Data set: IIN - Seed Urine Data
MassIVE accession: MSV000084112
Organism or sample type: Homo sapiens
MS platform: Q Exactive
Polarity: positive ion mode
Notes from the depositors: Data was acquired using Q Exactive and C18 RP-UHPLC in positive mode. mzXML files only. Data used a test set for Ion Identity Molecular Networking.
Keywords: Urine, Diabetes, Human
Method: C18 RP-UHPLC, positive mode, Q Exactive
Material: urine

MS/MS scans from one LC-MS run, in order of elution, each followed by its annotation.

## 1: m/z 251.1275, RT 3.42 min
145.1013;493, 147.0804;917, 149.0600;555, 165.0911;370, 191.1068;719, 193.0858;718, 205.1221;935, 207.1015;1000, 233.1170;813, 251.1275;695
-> Fragment formulas: 207.1015 C12H15O3+, 205.1221 C13H17O2+, 147.0804 C10H11O+. Level 3: related to the [M+H-H2O]+ ion of artemisinin, CC1CCC2C(C)C(=O)OC3OC4(C)CCC1C32OO4, with -CH2 (-14.0157 Da). Ion formula C14H19O4+. The link is tentative.

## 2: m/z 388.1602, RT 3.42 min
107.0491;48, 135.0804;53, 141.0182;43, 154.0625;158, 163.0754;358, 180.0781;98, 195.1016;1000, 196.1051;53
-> C17H26NO9+; most likely C17H22O9 as [M+NH4]+. No structure assigned. Class: Organooxygen compounds. Estimated probability 1.00.
Structure candidates for C17H22O9 [M+NH4]+, most likely first: 0.16 C=CCc1cc(OC)c(OC2OC(C(=O)O)C(O)C(O)C2O)c(OC)c1 (in silico); 0.04 C=CCc1cc(OC)c(OC)c(OC2OC(C(=O)O)C(O)C(O)C2O)c1 (in silico); 0.80 something else

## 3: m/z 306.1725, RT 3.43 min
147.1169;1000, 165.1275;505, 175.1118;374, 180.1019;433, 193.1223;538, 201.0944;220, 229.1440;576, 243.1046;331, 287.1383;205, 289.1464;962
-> Fragments: 289.1464 C14H25O4S+, 229.1440 C12H21O4+, 193.1223 C12H17O2+, 175.1118 C12H15O+, 165.1275 C11H17O+, 147.1169 C11H15+. Level 4: C14H28NO4S+.

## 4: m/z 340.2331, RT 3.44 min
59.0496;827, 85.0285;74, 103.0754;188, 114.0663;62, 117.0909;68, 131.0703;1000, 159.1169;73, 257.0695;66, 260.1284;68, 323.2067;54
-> C15H34NO7+; most likely C15H30O7 as [M+NH4]+. No structure assigned. Class: Organooxygen compounds. Estimated probability 0.97.
Structure candidates for C15H30O7 [M+NH4]+, most likely first: 0.17 CC(O)COC(C)COC(C)COC(C)COC(C)C(=O)O (in silico); 0.83 something else

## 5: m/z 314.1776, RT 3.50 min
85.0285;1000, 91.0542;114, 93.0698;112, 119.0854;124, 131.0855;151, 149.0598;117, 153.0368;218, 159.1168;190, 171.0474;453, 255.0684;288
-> Formula only (level 4): ion C16H28NO3S+; adduct uncertain.

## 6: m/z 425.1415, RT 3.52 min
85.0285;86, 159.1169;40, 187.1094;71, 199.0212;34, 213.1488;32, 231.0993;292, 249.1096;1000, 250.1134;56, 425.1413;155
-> C18H26NaO10+; most likely C18H26O10 as [M+Na]+. No structure assigned. Estimated probability 0.97.

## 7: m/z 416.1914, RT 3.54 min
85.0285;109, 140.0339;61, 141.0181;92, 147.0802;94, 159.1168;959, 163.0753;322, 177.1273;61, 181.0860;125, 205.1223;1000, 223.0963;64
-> Peaks explained: 205.1223 C13H17O2+, 181.0860 C10H13O3+, 163.0753 C10H11O2+, 159.1168 C12H15+, 147.0802 C10H11O+, 85.0285 C4H5O2+. C19H30NO9+; most likely C19H26O9 as [M+NH4]+. No structure assigned. Estimated probability 0.98.

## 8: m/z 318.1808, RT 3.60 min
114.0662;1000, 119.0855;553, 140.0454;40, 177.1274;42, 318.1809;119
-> C17H24N3O3+; most likely C17H23N3O3 as [M+H]+. No structure assigned. Estimated probability 0.90.

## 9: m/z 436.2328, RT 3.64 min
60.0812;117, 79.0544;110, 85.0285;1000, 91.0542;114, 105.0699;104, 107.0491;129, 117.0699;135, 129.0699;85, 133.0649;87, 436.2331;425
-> Ion formula probably C23H34NO7+. Estimated probability 0.89.

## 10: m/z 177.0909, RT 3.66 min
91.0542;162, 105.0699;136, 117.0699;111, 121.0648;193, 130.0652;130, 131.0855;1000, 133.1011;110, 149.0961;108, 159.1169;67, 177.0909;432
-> Peaks explained: 131.0855 C10H11+, 121.0648 C8H9O+, 105.0699 C8H9+, 91.0542 C7H7+. Composition C11H13O2+; not identified further. Estimated probability 1.00.

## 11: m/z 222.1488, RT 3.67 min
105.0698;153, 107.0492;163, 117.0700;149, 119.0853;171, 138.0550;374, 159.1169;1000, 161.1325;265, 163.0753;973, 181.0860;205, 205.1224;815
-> Fragment formulas: 205.1224 C13H17O2+, 163.0753 C10H11O2+, 159.1169 C12H15+. Composition C13H20NO2+; not identified further. Estimated probability 0.99.

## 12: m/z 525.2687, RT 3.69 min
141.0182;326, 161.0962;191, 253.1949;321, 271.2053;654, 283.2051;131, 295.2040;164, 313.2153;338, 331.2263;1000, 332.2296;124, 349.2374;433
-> Peaks explained: 349.2374 C21H33O4+, 331.2263 C21H31O3+, 313.2153 C21H29O2+, 271.2053 C19H27O+. C27H41O10+; most likely C27H40O10 as [M+H]+. No structure assigned. Class: Steroids and steroid derivatives. Estimated probability 0.92.
Structure candidates, most likely first: 0.17 CC12CC(=O)C3C(CCC4CC(OC5OC(C(=O)O)C(O)C(O)C5O)CCC43C)C1CCC2C(=O)CO as [M+H]+; 0.11 Cortolone-3-glucuronide, CC12CC(OC3OC(C(=O)O)C(O)C(O)C3O)CCC1CCC1C2C(=O)CC2(C)C1CCC2(O)C(O)CO as [M+H-H2O]+; 0.10 CC12CC(=O)C3C(CCC4CC(O)CCC43C)C1CCC2C(=O)COC1OC(C(=O)O)C(O)C(O)C1O as [M+H]+; 0.62 something else

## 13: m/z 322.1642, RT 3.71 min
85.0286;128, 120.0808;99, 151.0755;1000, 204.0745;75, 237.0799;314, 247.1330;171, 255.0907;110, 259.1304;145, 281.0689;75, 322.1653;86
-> Fragments: 247.1330 C15H19O3+, 151.0755 C9H11O2+, 120.0808 C8H10N+, 85.0286 C4H5O2+. Composition C17H24NO5+; not identified further. Class: Carboxylic acids and derivatives. Estimated probability 1.00.

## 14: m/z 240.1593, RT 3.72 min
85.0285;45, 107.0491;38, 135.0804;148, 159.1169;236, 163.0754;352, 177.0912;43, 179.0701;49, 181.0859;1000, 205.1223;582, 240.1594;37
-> Main product ions: 205.1223 C13H17O2+, 181.0859 C10H13O3+, 163.0754 C10H11O2+, 159.1169 C12H15+. Composition C13H22NO3+; not identified further. Estimated probability 1.00.

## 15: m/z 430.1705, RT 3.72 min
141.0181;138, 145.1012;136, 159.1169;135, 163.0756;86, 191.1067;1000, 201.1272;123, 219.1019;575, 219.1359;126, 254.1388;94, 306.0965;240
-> C19H28NO10+; most likely C19H24O10 as [M+NH4]+. No structure assigned. Estimated probability 0.92.
Structure candidates for C19H24O10 [M+NH4]+, most likely first: 0.34 CC(Cc1ccc(C(C)C(=O)OC2OC(C(=O)O)C(O)C(O)C2O)cc1)C(=O)O; 0.04 CC(Cc1ccc(C(C)C(=O)O)cc1)C(=O)OC1OC(C(=O)O)C(O)C(O)C1O (in silico); 0.62 something else

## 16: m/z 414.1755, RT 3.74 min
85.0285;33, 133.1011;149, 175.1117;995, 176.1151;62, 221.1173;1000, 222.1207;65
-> C19H28NO9+; most likely C19H24O9 as [M+NH4]+. No structure assigned. Class: Organooxygen compounds. Estimated probability 0.97.
Structure candidates for C19H24O9 [M+NH4]+, most likely first: 0.12 CC(C)C(=O)c1ccc(C(C)C(=O)OC2OC(C(=O)O)C(O)C(O)C2O)cc1 (in silico); 0.88 something else

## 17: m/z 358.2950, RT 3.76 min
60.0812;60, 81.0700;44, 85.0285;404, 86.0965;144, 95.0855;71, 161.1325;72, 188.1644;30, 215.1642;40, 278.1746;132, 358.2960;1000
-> Composition C20H40NO4+; not identified further. Class: Fatty Acyls. Estimated probability 0.97.

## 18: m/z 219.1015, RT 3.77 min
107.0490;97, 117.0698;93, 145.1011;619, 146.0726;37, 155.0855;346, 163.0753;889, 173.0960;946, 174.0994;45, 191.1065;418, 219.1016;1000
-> Fragments: 191.1065 C12H15O2+, 173.0960 C12H13O+, 163.0753 C10H11O2+, 145.1011 C11H13+. Composition C13H15O3+; not identified further. Class: Phenylpropanoic acids. Estimated probability 1.00.

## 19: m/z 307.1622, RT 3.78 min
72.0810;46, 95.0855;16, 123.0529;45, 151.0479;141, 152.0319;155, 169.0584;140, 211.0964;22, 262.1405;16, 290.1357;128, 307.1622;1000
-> Level 3: related to the [M+Na]+ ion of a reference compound, CCCC(=O)NC(CCC(N)=O)C(=O)O, with +C5H8 (+68.0626 Da). So [M+Na]+ of C14H24N2O4. The scaffold is a hypothesis.

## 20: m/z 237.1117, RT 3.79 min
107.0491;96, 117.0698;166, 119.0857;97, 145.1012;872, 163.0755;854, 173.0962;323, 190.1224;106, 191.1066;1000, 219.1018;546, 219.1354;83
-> Assigned ions: 191.1066 C12H15O2+, 145.1012 C11H13+. C13H17O4+; most likely C13H16O4 as [M+H]+. No structure assigned. Estimated probability 0.75.

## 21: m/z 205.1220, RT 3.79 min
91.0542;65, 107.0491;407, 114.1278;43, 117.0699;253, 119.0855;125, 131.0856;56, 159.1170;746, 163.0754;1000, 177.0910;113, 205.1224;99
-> Fragments: 163.0754 C10H11O2+, 159.1170 C12H15+. Composition C13H17O2+; not identified further. Class: Phenylpropanoic acids. Estimated probability 1.00.

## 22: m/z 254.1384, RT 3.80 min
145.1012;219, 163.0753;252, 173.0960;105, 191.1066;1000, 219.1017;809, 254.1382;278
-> [M+NH4]+ of C13H16O4: Ibuprofen carboxy acid, CC(Cc1ccc(C(C)C(=O)O)cc1)C(=O)O. Class: Phenylpropanoic acids. Estimated probability 0.92.
Structure candidates for C13H16O4 [M+NH4]+, most likely first: 0.92 Ibuprofen carboxy acid, CC(Cc1ccc(C(C)C(=O)O)cc1)C(=O)O; 0.08 something else

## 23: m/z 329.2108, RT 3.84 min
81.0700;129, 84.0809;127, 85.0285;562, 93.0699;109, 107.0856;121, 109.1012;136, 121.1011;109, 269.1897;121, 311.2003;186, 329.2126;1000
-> Fragment formulas: 311.2003 C21H27O2+, 269.1897 C19H25O+, 109.1012 C8H13+, 107.0856 C8H11+, 85.0285 C4H5O2+, 81.0700 C6H9+. The ion is best explained as C21H29O3+.

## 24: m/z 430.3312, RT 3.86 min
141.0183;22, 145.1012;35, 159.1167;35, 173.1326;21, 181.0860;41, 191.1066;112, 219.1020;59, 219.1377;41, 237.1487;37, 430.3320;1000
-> Composition C27H44NO3+; not identified further. Estimated probability 1.00.

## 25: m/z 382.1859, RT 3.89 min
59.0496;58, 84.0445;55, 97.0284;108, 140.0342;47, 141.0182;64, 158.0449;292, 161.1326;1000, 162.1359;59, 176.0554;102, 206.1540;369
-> Fragment formulas: 206.1540 C13H20NO+, 161.1326 C12H17+. C19H28NO7+; most likely C19H27NO7 as [M+H]+. No structure assigned. Estimated probability 0.98.

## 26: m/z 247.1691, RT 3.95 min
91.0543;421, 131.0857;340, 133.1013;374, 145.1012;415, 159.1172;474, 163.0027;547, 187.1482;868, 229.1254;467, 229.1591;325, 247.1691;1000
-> Composition C16H23O2+; not identified further. Estimated probability 1.00.

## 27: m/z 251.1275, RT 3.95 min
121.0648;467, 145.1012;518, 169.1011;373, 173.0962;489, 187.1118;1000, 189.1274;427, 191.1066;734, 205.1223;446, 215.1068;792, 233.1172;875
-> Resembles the [M+H]+ spectrum of parthenolide (C=C1C(=O)OC2C1CCC(C)=CCCC1(C)OC21, m/z 249.1485); the precursor differs by +O -CH2. So [M+H]+ of C14H18O4. Treat the relationship as a lead only.

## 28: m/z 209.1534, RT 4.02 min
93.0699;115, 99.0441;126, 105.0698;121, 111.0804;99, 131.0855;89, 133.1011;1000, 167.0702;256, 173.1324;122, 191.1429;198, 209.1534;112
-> Composition C13H21O2+; not identified further. Estimated probability 1.00.

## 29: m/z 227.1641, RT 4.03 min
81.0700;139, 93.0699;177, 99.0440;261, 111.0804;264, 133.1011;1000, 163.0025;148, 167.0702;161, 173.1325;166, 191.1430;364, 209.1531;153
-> Peaks explained: 191.1430 C13H19O+, 133.1011 C10H13+, 111.0804 C7H11O+. C13H23O3+; most likely C13H22O3 as [M+H]+. No structure assigned. Estimated probability 0.99.

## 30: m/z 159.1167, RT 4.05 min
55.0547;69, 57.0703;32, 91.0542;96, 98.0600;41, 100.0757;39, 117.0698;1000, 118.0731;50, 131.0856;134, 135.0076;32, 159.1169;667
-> Main product ions: 131.0856 C10H11+, 117.0698 C9H9+, 91.0542 C7H7+, 55.0547 C4H7+. Composition C12H15+; not identified further. Estimated probability 0.99.
Structure candidates for C12H16O [M+H-H2O]+, most likely first: 0.03 2,2,3-trimethyl-1,3-dihydroinden-1-ol, CC1c2ccccc2C(O)C1(C)C; 0.03 4,4-dimethyl-2,3-dihydro-1H-naphthalen-1-ol, CC1(C)CCC(O)c2ccccc21; 0.03 7-methyl-6,7,8,9-tetrahydro-5H-benzo[7]annulen-5-ol, CC1CCc2ccccc2C(O)C1; 0.03 1,2-dimethyl-3,4-dihydro-2H-naphthalen-1-ol, CC1CCc2ccccc2C1(C)O; 0.88 something else
